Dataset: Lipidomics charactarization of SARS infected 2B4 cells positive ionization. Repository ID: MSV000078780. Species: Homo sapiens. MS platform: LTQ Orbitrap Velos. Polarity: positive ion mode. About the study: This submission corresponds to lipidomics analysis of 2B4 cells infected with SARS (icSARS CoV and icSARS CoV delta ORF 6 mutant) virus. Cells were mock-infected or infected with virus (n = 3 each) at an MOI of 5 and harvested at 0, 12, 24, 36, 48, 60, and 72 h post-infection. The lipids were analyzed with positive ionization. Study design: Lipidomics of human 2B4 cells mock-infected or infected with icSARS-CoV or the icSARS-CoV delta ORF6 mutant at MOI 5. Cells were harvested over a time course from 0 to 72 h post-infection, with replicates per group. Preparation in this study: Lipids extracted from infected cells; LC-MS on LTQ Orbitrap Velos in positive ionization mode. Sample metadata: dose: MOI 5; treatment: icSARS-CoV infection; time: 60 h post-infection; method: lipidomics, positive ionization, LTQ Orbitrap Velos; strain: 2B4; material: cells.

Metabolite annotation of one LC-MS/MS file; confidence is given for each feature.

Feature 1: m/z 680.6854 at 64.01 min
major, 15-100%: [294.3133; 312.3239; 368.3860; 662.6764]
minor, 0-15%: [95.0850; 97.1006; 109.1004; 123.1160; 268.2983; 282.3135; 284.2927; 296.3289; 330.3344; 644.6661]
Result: [M+H]+ of Cer 44:0;O2, C44H89NO3; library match, given at the level the spectrum supports.
Annotated peaks: 109.1004 C8H13+; 123.1160 C9H15+; 268.2983 C18H38N+; 282.3135 C19H40N+; 284.2927 C18H38NO+; 294.3133 C20H40N+; 312.3239 C20H42NO+; 330.3344 C20H44NO2+; 368.3860 C24H50NO+; 644.6661 C44H86NO+ (2 H2O lost); 662.6764 C44H88NO2+ (H2O lost)

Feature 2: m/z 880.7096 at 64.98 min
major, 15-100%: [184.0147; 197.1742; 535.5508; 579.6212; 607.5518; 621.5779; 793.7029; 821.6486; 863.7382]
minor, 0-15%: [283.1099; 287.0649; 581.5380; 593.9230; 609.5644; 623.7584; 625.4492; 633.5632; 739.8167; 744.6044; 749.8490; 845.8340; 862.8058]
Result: No confident match or formula.

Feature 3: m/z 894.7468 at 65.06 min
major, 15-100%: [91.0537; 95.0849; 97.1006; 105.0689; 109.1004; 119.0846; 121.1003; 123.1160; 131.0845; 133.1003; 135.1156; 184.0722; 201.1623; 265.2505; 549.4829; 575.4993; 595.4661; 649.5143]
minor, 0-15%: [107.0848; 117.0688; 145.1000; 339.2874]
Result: Lipid: TG 54:7 (C57H96O6, [M+NH4]+).
Annotated peaks: 91.0537 C7H7+; 95.0849 C7H11+; 97.1006 C7H13+; 105.0689 C8H9+; 107.0848 C8H11+; 109.1004 C8H13+; 117.0688 C9H9+; 119.0846 C9H11+; 121.1003 C9H13+; 123.1160 C9H15+; 131.0845 C10H11+; 133.1003 C10H13+; 135.1156 C10H15+; 145.1000 C11H13+; 201.1623 C15H21+; 265.2505 C18H33O+; 339.2874 C21H39O3+; 549.4829 C35H65O4+; 575.4993 C37H67O4+; 595.4661 C39H63O4+; 649.5143 C43H69O4+

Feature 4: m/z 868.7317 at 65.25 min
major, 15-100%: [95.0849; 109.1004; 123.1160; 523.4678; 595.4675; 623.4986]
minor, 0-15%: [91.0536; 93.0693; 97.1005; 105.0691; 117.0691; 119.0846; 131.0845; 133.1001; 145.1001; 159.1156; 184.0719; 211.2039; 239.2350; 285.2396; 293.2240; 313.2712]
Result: [M+NH4]+ of TG 52:6, C55H94O6 (rule-based lipid annotation).
Annotated peaks: 91.0536 C7H7+; 93.0693 C7H9+; 95.0849 C7H11+; 97.1005 C7H13+; 105.0691 C8H9+; 109.1004 C8H13+; 117.0691 C9H9+; 119.0846 C9H11+; 123.1160 C9H15+; 131.0845 C10H11+; 133.1001 C10H13+; 145.1001 C11H13+; 159.1156 C12H15+; 211.2039 C14H27O+; 239.2350 C16H31O+; 285.2396 C17H33O3+; 293.2240 C22H29+; 313.2712 C19H37O3+; 523.4678 C33H63O4+; 595.4675 C39H63O4+; 623.4986 C41H67O4+

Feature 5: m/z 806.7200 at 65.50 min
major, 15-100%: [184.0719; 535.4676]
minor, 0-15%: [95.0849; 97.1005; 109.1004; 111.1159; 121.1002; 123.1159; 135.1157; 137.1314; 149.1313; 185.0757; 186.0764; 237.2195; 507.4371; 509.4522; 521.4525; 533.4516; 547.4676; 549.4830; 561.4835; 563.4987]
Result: [M+NH4]+ of TG 47:2, C50H92O6 (rule-based lipid annotation).
Annotated peaks: 95.0849 C7H11+; 109.1004 C8H13+; 121.1002 C9H13+; 123.1159 C9H15+; 135.1157 C10H15+; 507.4371 C32H59O4+; 521.4525 C33H61O4+; 533.4516 C34H61O4+; 535.4676 C34H63O4+; 547.4676 C35H63O4+; 549.4830 C35H65O4+; 561.4835 C36H65O4+

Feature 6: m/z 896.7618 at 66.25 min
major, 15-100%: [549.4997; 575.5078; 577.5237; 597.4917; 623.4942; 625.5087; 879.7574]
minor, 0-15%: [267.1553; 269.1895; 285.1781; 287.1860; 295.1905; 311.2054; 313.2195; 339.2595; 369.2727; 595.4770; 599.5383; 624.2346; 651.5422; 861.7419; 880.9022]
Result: The ion is C57H102NO6+. (p = 1.00).
Annotated peaks: 549.4997 C39H65O+; 879.7574 C57H101NO5+•

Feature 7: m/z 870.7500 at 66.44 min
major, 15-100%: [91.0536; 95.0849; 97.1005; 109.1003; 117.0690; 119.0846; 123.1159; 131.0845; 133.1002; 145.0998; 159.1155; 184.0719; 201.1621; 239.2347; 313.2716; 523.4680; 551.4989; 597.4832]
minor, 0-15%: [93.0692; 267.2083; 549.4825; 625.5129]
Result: Level 3: TG 52:5 | C55H96O6 | [M+NH4]+. Only the total of carbons and double bonds is known.
Annotated peaks: 91.0536 C7H7+; 93.0692 C7H9+; 95.0849 C7H11+; 97.1005 C7H13+; 109.1003 C8H13+; 117.0690 C9H9+; 119.0846 C9H11+; 123.1159 C9H15+; 131.0845 C10H11+; 133.1002 C10H13+; 145.0998 C11H13+; 159.1155 C12H15+; 201.1621 C15H21+; 239.2347 C16H31O+; 267.2083 C20H27+; 313.2716 C19H37O3+; 523.4680 C33H63O4+; 549.4825 C35H65O4+; 551.4989 C35H67O4+; 597.4832 C39H65O4+; 625.5129 C41H69O4+

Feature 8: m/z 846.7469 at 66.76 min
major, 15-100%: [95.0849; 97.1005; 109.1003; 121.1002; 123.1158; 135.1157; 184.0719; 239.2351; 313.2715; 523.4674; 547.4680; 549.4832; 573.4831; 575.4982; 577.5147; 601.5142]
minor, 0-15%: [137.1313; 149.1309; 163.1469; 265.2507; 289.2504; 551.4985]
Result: Lipid: TG 50:3 (C53H96O6, [M+NH4]+).
Annotated peaks: 95.0849 C7H11+; 97.1005 C7H13+; 109.1003 C8H13+; 121.1002 C9H13+; 123.1158 C9H15+; 135.1157 C10H15+; 137.1313 C10H17+; 149.1309 C11H17+; 163.1469 C12H19+; 239.2351 C16H31O+; 265.2507 C18H33O+; 289.2504 C20H33O+; 313.2715 C19H37O3+; 523.4674 C33H63O4+; 547.4680 C35H63O4+; 549.4832 C35H65O4+; 551.4985 C35H67O4+; 573.4831 C37H65O4+; 575.4982 C37H67O4+; 577.5147 C37H69O4+; 601.5142 C39H69O4+

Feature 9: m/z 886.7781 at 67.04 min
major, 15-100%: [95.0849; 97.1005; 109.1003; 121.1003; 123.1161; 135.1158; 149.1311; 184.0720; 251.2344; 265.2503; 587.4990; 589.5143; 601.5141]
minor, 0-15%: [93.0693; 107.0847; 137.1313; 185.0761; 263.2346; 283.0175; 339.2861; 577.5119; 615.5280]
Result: Level 3: TG 53:4 | C56H100O6 | [M+NH4]+.
Annotated peaks: 93.0693 C7H9+; 95.0849 C7H11+; 97.1005 C7H13+; 107.0847 C8H11+; 109.1003 C8H13+; 121.1003 C9H13+; 123.1161 C9H15+; 135.1158 C10H15+; 137.1313 C10H17+; 149.1311 C11H17+; 251.2344 C17H31O+; 263.2346 C18H31O+; 265.2503 C18H33O+; 339.2861 C21H39O3+; 587.4990 C38H67O4+; 589.5143 C38H69O4+; 601.5141 C39H69O4+; 615.5280 C40H71O4+

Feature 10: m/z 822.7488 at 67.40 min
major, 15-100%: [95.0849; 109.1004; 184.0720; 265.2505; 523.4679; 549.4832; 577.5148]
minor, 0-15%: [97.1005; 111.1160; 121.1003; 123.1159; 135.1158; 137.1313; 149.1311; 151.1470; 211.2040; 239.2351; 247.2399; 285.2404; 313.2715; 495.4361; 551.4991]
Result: triacylglycerol; TG 48:1; C51H96O6; [M+NH4]+.
Annotated peaks: 95.0849 C7H11+; 97.1005 C7H13+; 109.1004 C8H13+; 111.1160 C8H15+; 121.1003 C9H13+; 123.1159 C9H15+; 135.1158 C10H15+; 137.1313 C10H17+; 211.2040 C14H27O+; 239.2351 C16H31O+; 247.2399 C18H31+; 265.2505 C18H33O+; 523.4679 C33H63O4+; 549.4832 C35H65O4+; 551.4991 C35H67O4+; 577.5148 C37H69O4+

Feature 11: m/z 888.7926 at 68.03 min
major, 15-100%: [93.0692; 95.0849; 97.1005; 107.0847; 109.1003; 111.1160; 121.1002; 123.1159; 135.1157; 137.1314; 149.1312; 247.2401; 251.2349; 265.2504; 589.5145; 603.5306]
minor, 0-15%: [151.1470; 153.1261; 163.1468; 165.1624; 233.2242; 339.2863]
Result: Lipid: TG 53:3 (C56H102O6, [M+NH4]+).
Annotated peaks: 93.0692 C7H9+; 95.0849 C7H11+; 97.1005 C7H13+; 107.0847 C8H11+; 109.1003 C8H13+; 111.1160 C8H15+; 121.1002 C9H13+; 123.1159 C9H15+; 135.1157 C10H15+; 137.1314 C10H17+; 149.1312 C11H17+; 151.1470 C11H19+; 153.1261 C10H17O+; 163.1468 C12H19+; 165.1624 C12H21+; 233.2242 C17H29+; 247.2401 C18H31+; 251.2349 C17H31O+; 265.2504 C18H33O+; 339.2863 C21H39O3+; 589.5145 C38H69O4+; 603.5306 C39H71O4+

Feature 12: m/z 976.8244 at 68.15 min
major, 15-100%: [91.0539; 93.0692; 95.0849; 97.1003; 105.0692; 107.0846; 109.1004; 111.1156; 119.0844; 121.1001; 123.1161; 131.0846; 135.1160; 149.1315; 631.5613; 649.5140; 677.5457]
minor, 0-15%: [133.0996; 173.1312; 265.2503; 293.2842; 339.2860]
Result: Lipid: TG 60:8 (C63H106O6, [M+NH4]+).
Annotated peaks: 91.0539 C7H7+; 93.0692 C7H9+; 95.0849 C7H11+; 97.1003 C7H13+; 105.0692 C8H9+; 107.0846 C8H11+; 109.1004 C8H13+; 111.1156 C8H15+; 119.0844 C9H11+; 121.1001 C9H13+; 123.1161 C9H15+; 131.0846 C10H11+; 133.0996 C10H13+; 135.1160 C10H15+; 149.1315 C11H17+; 173.1312 C13H17+; 265.2503 C18H33O+; 339.2860 C21H39O3+; 631.5613 C41H75O4+; 649.5140 C43H69O4+; 677.5457 C45H73O4+

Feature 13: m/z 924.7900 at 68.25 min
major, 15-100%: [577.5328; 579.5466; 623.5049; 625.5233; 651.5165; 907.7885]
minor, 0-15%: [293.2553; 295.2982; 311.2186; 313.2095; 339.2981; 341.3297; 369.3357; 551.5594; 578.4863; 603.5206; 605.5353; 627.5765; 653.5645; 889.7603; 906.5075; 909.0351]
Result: The ion is C59H106NO6+. (p = 0.97).
Annotated peaks: 311.2186 C18H31O4+; 579.5466 C41H71O+; 605.5353 C38H71NO4+•; 623.5049 C37H69NO6+•; 651.5165 C42H69NO4+•; 907.7885 C59H105NO5+•

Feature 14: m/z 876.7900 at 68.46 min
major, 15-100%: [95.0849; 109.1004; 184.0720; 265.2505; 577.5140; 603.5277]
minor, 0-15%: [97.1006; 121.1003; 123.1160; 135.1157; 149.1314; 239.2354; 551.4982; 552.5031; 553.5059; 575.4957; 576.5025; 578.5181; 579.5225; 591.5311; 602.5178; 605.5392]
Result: triacylglycerol; TG 52:2; C55H102O6; [M+NH4]+.
Annotated peaks: 95.0849 C7H11+; 97.1006 C7H13+; 109.1004 C8H13+; 121.1003 C9H13+; 123.1160 C9H15+; 135.1157 C10H15+; 149.1314 C11H17+; 239.2354 C16H31O+; 265.2505 C18H33O+; 551.4982 C35H67O4+; 577.5140 C37H69O4+; 591.5311 C38H71O4+; 603.5277 C39H71O4+

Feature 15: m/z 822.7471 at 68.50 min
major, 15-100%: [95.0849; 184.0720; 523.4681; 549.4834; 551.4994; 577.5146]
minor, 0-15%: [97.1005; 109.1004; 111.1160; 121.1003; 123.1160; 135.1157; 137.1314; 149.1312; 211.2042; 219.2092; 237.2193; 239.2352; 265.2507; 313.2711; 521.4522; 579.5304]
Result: [M+NH4]+ of TG 48:1, C51H96O6 (rule-based lipid annotation). Sum composition; the individual chains are not resolved.
Annotated peaks: 95.0849 C7H11+; 97.1005 C7H13+; 109.1004 C8H13+; 111.1160 C8H15+; 121.1003 C9H13+; 123.1160 C9H15+; 135.1157 C10H15+; 137.1314 C10H17+; 211.2042 C14H27O+; 219.2092 C16H27+; 237.2193 C16H29O+; 239.2352 C16H31O+; 265.2507 C18H33O+; 313.2711 C19H37O3+; 521.4522 C33H61O4+; 523.4681 C33H63O4+; 549.4834 C35H65O4+; 551.4994 C35H67O4+; 577.5146 C37H69O4+

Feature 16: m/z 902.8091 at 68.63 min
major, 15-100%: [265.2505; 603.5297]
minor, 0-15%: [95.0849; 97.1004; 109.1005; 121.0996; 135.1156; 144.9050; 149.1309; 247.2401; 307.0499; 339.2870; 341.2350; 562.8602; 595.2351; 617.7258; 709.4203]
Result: Lipid: TG 54:3 (C57H104O6, [M+NH4]+).
Annotated peaks: 95.0849 C7H11+; 97.1004 C7H13+; 109.1005 C8H13+; 121.0996 C9H13+; 135.1156 C10H15+; 149.1309 C11H17+; 247.2401 C18H31+; 265.2505 C18H33O+; 339.2870 C21H39O3+; 603.5297 C39H71O4+

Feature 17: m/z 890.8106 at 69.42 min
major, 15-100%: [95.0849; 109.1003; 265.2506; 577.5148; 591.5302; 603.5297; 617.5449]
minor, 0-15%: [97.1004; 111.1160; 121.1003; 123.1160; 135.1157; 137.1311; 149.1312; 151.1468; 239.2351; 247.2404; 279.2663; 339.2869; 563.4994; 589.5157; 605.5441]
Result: [M+NH4]+ of TG 53:2, C56H104O6 (rule-based lipid annotation).
Annotated peaks: 95.0849 C7H11+; 97.1004 C7H13+; 109.1003 C8H13+; 111.1160 C8H15+; 121.1003 C9H13+; 123.1160 C9H15+; 135.1157 C10H15+; 137.1311 C10H17+; 149.1312 C11H17+; 239.2351 C16H31O+; 247.2404 C18H31+; 265.2506 C18H33O+; 279.2663 C19H35O+; 563.4994 C36H67O4+; 577.5148 C37H69O4+; 591.5302 C38H71O4+; 603.5297 C39H71O4+; 605.5441 C39H73O4+; 617.5449 C40H73O4+

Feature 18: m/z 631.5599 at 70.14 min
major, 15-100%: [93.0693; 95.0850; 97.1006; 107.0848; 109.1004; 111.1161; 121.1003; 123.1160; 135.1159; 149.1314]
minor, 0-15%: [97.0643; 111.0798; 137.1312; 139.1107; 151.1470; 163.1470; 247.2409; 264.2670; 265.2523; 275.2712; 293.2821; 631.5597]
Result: Tentative composition C41H75O4+.
Annotated peaks: 93.0693 C7H9+; 95.0850 C7H11+; 97.0643 C6H9O+; 97.1006 C7H13+; 107.0848 C8H11+; 109.1004 C8H13+; 111.0798 C7H11O+; 111.1161 C8H15+; 121.1003 C9H13+; 123.1160 C9H15+; 135.1159 C10H15+; 137.1312 C10H17+; 139.1107 C9H15O+; 149.1314 C11H17+; 151.1470 C11H19+; 163.1470 C12H19+; 247.2409 C18H31+; 293.2821 C20H37O+; 631.5597 C41H75O4+ precursor

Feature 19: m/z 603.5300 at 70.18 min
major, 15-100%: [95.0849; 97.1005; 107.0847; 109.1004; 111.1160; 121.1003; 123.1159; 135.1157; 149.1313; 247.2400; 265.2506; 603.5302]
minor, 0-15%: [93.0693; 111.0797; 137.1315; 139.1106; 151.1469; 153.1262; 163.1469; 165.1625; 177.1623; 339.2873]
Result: The ion is C39H71O4+. (p = 1.00).
Annotated peaks: 93.0693 C7H9+; 95.0849 C7H11+; 97.1005 C7H13+; 107.0847 C8H11+; 109.1004 C8H13+; 111.0797 C7H11O+; 111.1160 C8H15+; 121.1003 C9H13+; 123.1159 C9H15+; 135.1157 C10H15+; 137.1315 C10H17+; 139.1106 C9H15O+; 149.1313 C11H17+; 151.1469 C11H19+; 153.1262 C10H17O+; 163.1469 C12H19+; 165.1625 C12H21+; 177.1623 C13H21+; 247.2400 C18H31+; 265.2506 C18H33O+; 339.2873 C21H39O3+; 603.5302 C39H71O4+ precursor

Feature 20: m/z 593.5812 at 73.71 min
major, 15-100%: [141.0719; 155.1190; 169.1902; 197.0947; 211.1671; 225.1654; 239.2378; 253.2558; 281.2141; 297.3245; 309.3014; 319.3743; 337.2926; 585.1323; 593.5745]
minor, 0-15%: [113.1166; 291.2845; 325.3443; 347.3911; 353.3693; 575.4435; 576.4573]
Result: Not annotated.

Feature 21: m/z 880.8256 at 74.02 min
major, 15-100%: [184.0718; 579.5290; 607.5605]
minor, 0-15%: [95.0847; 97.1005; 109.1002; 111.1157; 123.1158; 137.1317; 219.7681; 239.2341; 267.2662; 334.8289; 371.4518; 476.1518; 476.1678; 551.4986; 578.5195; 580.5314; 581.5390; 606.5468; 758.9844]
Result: [M+NH4]+ of TG 52:0, C55H106O6 (rule-based lipid annotation).
Annotated peaks: 95.0847 C7H11+; 97.1005 C7H13+; 109.1002 C8H13+; 123.1158 C9H15+; 137.1317 C10H17+; 239.2341 C16H31O+; 267.2662 C18H35O+; 579.5290 C37H71O4+; 607.5605 C39H75O4+

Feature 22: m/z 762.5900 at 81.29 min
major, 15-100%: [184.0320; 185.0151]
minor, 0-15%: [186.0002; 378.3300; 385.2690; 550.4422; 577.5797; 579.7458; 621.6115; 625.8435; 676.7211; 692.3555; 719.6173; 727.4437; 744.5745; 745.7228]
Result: No annotation.

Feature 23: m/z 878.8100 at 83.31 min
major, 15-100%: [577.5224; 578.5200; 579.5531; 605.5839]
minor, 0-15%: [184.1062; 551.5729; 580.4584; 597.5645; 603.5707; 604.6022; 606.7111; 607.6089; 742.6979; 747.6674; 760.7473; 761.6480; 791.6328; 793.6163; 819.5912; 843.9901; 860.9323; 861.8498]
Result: The ion is C55H108NO6+. (p = 1.00).
Annotated peaks: 551.5729 C37H75O2+; 605.5839 C40H77O3+
